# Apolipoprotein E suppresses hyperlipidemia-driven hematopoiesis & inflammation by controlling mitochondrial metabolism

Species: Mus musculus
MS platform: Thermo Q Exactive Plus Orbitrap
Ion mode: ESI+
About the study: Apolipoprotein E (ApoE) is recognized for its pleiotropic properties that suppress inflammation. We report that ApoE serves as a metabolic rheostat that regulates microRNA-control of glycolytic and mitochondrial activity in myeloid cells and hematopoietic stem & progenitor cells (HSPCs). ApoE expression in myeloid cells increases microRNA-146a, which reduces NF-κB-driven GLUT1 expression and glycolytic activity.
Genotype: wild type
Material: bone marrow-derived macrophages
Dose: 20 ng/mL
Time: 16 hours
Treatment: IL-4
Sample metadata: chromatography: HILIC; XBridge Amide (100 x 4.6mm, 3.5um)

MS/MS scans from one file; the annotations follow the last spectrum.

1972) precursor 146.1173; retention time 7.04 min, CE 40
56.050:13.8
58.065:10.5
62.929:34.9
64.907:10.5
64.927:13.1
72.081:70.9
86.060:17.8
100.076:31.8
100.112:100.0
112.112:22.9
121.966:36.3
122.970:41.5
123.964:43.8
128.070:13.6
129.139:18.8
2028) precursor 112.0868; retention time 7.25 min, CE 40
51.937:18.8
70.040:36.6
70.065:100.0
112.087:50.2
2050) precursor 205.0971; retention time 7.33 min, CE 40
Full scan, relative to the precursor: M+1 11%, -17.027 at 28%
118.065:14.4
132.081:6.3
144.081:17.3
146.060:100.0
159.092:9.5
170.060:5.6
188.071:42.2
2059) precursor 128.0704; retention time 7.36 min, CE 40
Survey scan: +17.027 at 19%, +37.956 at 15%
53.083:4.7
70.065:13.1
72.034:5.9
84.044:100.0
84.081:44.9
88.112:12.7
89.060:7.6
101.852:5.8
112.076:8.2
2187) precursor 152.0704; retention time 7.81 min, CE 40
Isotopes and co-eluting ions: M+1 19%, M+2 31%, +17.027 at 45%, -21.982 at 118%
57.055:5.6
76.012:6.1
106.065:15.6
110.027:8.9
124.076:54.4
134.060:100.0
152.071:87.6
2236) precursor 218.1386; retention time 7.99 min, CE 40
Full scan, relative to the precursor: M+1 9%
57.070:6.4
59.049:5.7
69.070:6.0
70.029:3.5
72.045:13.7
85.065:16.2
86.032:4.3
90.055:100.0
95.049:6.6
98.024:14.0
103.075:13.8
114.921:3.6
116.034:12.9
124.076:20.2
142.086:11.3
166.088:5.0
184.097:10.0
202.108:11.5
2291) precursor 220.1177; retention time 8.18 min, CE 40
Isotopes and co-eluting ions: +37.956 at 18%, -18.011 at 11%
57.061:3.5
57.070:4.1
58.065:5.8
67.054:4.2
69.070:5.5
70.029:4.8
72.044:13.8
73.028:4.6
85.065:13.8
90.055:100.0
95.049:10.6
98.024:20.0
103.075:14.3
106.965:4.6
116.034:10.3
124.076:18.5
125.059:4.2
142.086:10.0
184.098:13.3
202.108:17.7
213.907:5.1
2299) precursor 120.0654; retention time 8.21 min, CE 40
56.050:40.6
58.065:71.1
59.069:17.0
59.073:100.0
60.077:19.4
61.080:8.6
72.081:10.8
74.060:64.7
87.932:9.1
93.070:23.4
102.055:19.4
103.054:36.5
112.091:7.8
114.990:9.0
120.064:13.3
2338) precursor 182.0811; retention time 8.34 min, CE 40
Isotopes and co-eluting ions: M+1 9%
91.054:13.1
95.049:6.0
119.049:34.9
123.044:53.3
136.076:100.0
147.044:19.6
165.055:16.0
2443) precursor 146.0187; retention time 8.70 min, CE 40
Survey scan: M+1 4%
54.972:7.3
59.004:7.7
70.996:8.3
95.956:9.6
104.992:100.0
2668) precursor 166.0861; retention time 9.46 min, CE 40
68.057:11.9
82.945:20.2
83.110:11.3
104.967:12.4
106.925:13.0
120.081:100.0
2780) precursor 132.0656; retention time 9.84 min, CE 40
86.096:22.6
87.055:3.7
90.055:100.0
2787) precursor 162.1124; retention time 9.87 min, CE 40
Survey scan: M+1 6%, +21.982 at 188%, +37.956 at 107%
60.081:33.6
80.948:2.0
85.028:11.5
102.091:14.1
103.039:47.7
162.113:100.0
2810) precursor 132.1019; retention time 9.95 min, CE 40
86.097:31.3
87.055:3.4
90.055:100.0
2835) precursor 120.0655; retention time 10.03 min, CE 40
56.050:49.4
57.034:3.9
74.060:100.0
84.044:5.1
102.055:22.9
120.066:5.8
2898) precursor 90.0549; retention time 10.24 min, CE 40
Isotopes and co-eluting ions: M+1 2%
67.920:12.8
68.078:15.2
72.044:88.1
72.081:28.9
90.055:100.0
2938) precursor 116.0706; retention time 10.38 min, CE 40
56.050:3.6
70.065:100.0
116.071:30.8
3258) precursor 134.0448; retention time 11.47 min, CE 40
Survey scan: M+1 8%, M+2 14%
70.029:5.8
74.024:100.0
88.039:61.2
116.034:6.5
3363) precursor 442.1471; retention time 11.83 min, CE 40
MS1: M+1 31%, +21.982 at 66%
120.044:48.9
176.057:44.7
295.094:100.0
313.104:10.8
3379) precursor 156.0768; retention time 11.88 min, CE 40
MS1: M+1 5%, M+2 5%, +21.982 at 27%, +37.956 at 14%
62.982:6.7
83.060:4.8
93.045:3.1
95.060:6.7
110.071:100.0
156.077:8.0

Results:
1972 (146.1173): Ion formula C7H16NO2+; adduct and structure open.
Assigned peaks: m/z 56.050 C3H6N+ (C4H10O2 lost); m/z 58.065 C3H8N+ (C4H8O2 lost); m/z 72.081 C4H10N+ (C3H6O2 lost); m/z 86.060 C4H8NO+ (C3H8O lost); m/z 100.076 C5H10NO+ (C2H6O lost); m/z 100.112 C6H14N+ (CH2O2 lost)
2028 (112.0868): Ion formula C5H10N3+; adduct and structure open. Confidence 0.98.
Assigned peaks: m/z 70.065 C4H8N+ (CH2N2 lost); m/z 112.087 C5H10N3+ (precursor)
2050 (205.0971): [M+H]+ of Tryptophan (C11H12N2O2); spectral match. NC(Cc1c[nH]c2ccccc12)C(=O)O.
Assigned peaks: m/z 118.065 C8H8N+ (piece *c1c[nH]c2ccccc12); m/z 132.081 C9H10N+ (piece *Cc1c[nH]c2ccccc12); m/z 144.081 C10H10N+ (CH3NO2 lost); m/z 146.060 C9H8NO+ (C2H5NO lost); m/z 159.092 C10H11N2+ tryptophan immonium; m/z 170.060 C11H8NO+ (H2O + NH3 lost); m/z 188.071 C11H10NO2+ (NH3 lost)
2059 (128.0704): Ion formula C6H10NO2+; adduct and structure open. Confidence 0.99.
Assigned peaks: m/z 70.065 C4H8N+ (C2H2O2 lost); m/z 84.044 C4H6NO+ (C2H4O lost); m/z 84.081 C5H10N+ (CO2 lost); m/z 89.060 C4H9O2+ (C2HN lost)
2187 (152.0704): Ion formula C8H10NO2+; adduct and structure open. Confidence 1.00.
Assigned peaks: m/z 106.065 C7H8N+ (CH2O2 lost); m/z 124.076 C7H10NO+ (CO lost); m/z 134.060 C8H8NO+ (H2O lost); m/z 152.071 C8H10NO2+ (precursor)
Chance of each structure: pyridoxine, Cc1ncc(CO)c(CO)c1O as [M+H-H2O]+: 30%; 4,5,6,7-tetrahydroisoindole-1,3-dione, O=C1NC(=O)C2=C1CCCC2 as [M+H]+: 6%; not listed: 64%
2236 (218.1386): Ion formula C10H20NO4+; adduct and structure open.
Assigned peaks: m/z 57.070 C4H9+; m/z 59.049 C3H7O+; m/z 69.070 C5H9+; m/z 72.045 C3H6NO+; m/z 85.065 C5H9O+; m/z 90.055 C3H8NO2+; m/z 95.049 C6H7O+; m/z 98.024 C4H4NO2+; m/z 103.075 C5H11O2+; m/z 116.034 C4H6NO3+; m/z 124.076 C7H10NO+ (C3H10O3 lost); m/z 142.086 C7H12NO2+ (C3H8O2 lost); m/z 184.097 C9H14NO3+ (CH6O lost); m/z 202.108 C9H16NO4+ (CH4 lost)
2291 (220.1177): Level 2: pantothenic acid | C9H17NO5 | [M+H]+ | CC(C)(CO)C(O)C(=O)NCCC(=O)O.
Assigned peaks: m/z 57.070 C4H9+; m/z 67.054 C5H7+; m/z 69.070 C5H9+; m/z 70.029 C3H4NO+; m/z 72.044 C3H6NO+; m/z 73.028 C3H5O2+; m/z 85.065 C5H9O+; m/z 90.055 C3H8NO2+; m/z 95.049 C6H7O+; m/z 98.024 C4H4NO2+; m/z 103.075 C5H11O2+ (piece *C(O)C(C)(C)CO); m/z 116.034 C4H6NO3+ (piece *C(=O)NCCC(=O)O); m/z 124.076 C7H10NO+ (C2H8O4 lost); m/z 142.086 C7H12NO2+ (C2H6O3 lost); m/z 184.098 C9H14NO3+ (2 H2O lost); m/z 202.108 C9H16NO4+ (H2O lost)
2299 (120.0654): Ion C4H10NO3+, likely [M+H]+ of C4H9NO3; structure open.
Assigned peaks: m/z 56.050 C3H6N+ (CH2O2 + H2O lost); m/z 58.065 C3H8N+ (CH2O3 lost); m/z 74.060 C3H8NO+ (CH2O2 lost); m/z 102.055 C4H8NO2+ (H2O lost)
Chance of each structure for C4H9NO3 [M+H]+: threonine, CC(O)C(N)C(=O)O: 37%; N-Methylserine, CNC(CO)C(=O)O: 4%; not listed: 59%
2338 (182.0811): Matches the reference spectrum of Tyrosine. Formula C9H11NO3, ion [M+H]+, structure NC(Cc1ccc(O)cc1)C(=O)O.
Assigned peaks: m/z 91.054 C7H7+ (C2H5NO3 lost); m/z 95.049 C6H7O+ (C3H5NO2 lost); m/z 119.049 C8H7O+ (CH5NO2 lost); m/z 123.044 C7H7O2+ (C2H5NO lost); m/z 136.076 C8H10NO+ (CH2O2 lost); m/z 147.044 C9H7O2+ (H2O + NH3 lost); m/z 165.055 C9H9O3+ (NH3 lost)
2443 (146.0187): Precursor ion composition C4H5FN3S+; no structure assigned.
Assigned peaks: m/z 70.996 C3H3S+ (CH2FN3 lost); m/z 104.992 C2H2FN2S+ (C2H3N lost)
2668 (166.0861): Ion C9H12NO2+, likely [M+H]+ of C9H11NO2; structure open.
Assigned peaks: m/z 120.081 C8H10N+ (CH2O2 lost)
Chance of each structure for C9H11NO2 [M+H]+: Phenylalanine, NC(Cc1ccccc1)C(=O)O: 15%; not listed: 85%
2780 (132.0656): Ion C5H10NO3+, likely [M+H]+ of C5H9NO3; structure open. Confidence 0.97.
Assigned peaks: m/z 90.055 C3H8NO2+ (C2H2O lost)
Chance of each structure for C5H9NO3 [M+H]+: N-acetylalanine, CC(=O)NC(C)C(=O)O: 28%; not listed: 72%
2787 (162.1124): Ion formula C7H16NO3+; adduct and structure open.
Assigned peaks: m/z 60.081 C3H10N+; m/z 85.028 C4H5O2+ (C3H11NO lost); m/z 102.091 C5H12NO+ (C2H4O2 lost); m/z 103.039 C4H7O3+ (C3H9N lost); m/z 162.113 C7H16NO3+ (precursor)
2810 (132.1019): Ion C6H14NO2+, likely [M+H]+ of C6H13NO2; structure open.
Assigned peaks: m/z 86.097 C5H12N+ (CH2O2 lost); m/z 90.055 C3H8NO2+ (C3H6 lost)
2835 (120.0655): Ion C4H10NO3+, likely [M+H]+ of C4H9NO3; structure open. Confidence 1.00.
Assigned peaks: m/z 56.050 C3H6N+ (CH2O2 + H2O lost); m/z 74.060 C3H8NO+ (CH2O2 lost); m/z 84.044 C4H6NO+ (2 H2O lost); m/z 102.055 C4H8NO2+ (H2O lost); m/z 120.066 C4H10NO3+ (precursor)
2898 (90.0549): Ion formula C3H8NO2+; adduct and structure open. May be an in-source fragment.
Assigned peaks: m/z 72.044 C3H6NO+ (H2O lost); m/z 90.055 C3H8NO2+ (precursor)
2938 (116.0706): [M+H]+ of C5H9NO2: Proline, O=C(O)C1CCCN1.
Assigned peaks: m/z 70.065 C4H8N+ pyrrolinium (proline/pyrrolidine immonium); m/z 116.071 C5H10NO2+ (precursor)
Chance of each structure for C5H9NO2 [M+H]+: Proline, O=C(O)C1CCCN1: 91%; not listed: 9%
3258 (134.0448): [M+H]+ of C4H7NO4: Aspartic acid, NC(CC(=O)O)C(=O)O. Class: Carboxylic acids and derivatives. Confidence 0.97.
Assigned peaks: m/z 70.029 C3H4NO+ (CH2O2 + H2O lost); m/z 74.024 C2H4NO2+ (C2H4O2 lost); m/z 88.039 C3H6NO2+ (CH2O2 lost); m/z 116.034 C4H6NO3+ (H2O lost)
Chance of each structure for C4H7NO4 [M+H]+: Aspartic acid, NC(CC(=O)O)C(=O)O: 97%; not listed: 3%
3363 (442.1471): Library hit: folic acid; C19H19N7O6; [M+H]+; Nc1nc(=O)c2nc(CNc3ccc(C(=O)NC(CCC(=O)O)C(=O)O)cc3)cnc2[nH]1.
Assigned peaks: m/z 120.044 C7H6NO+; m/z 176.057 C7H6N5O+ (piece *Cc1cnc2[nH]c(N)nc(=O)c2n1); m/z 313.104 C14H13N6O3+
3379 (156.0768): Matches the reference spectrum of histidine. Formula C6H9N3O2, ion [M+H]+, structure NC(Cc1cnc[nH]1)C(=O)O.
Assigned peaks: m/z 83.060 C4H7N2+ (piece *Cc1cnc[nH]1); m/z 93.045 C5H5N2+ (CH5NO2 lost); m/z 95.060 C5H7N2+ (CH3NO2 lost); m/z 110.071 C5H8N3+ histidine immonium; m/z 156.077 C6H10N3O2+ (precursor)
